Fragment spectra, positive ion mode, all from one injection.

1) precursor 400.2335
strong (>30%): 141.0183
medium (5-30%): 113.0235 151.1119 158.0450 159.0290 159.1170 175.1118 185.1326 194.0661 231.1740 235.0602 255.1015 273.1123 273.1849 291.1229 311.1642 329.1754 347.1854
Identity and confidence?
Ion C20H34NO7+, likely [M+NH4]+ of C20H30O7; structure open. Class: Organooxygen compounds. It comes off at 353 s.

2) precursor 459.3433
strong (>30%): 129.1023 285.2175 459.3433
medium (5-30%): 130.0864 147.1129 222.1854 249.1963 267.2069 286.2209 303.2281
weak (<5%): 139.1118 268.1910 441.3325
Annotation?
Peaks explained: 303.2281 C15H31N2O4+, 285.2175 C15H29N2O3+, 267.2069 C15H27N2O2+, 129.1023 C6H13N2O+. Ion C24H47N2O6+, likely [M+H]+ of C24H46N2O6; structure open. Class: Carboxylic acids and derivatives. It comes off at 329 s.

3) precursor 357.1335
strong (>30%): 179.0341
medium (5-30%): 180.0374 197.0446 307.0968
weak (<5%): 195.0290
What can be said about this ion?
Peaks explained: 307.0968 C19H15O4+, 197.0446 C9H9O5+, 179.0341 C9H7O4+. The ion is C20H21O6+. It comes off at 344 s.

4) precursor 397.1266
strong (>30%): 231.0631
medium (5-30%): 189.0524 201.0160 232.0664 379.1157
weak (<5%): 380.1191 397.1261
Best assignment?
Fragment formulas: 379.1157 C20H20NaO6+, 231.0631 C11H12NaO4+, 201.0160 C9H6NaO4+, 189.0524 C9H10NaO3+. Ion C20H22NaO7+, likely [M+Na]+ of C20H22O7; structure open. It comes off at 343 s.

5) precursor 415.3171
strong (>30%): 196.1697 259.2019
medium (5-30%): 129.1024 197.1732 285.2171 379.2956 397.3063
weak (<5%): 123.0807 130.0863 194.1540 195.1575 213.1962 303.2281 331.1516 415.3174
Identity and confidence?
Main product ions: 397.3063 C22H41N2O4+, 259.2019 C13H27N2O3+, 196.1697 C12H22NO+, 129.1024 C6H13N2O+. Tentative composition C22H43N2O5+. It comes off at 348 s.

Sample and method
Species: Streptomyces sp.
Acquired on: Q Exactive
Material: culture extract
Method: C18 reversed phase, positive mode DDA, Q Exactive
Medium: ISP-2 agar
Extract: methanol
Time: 14 days
Dataset: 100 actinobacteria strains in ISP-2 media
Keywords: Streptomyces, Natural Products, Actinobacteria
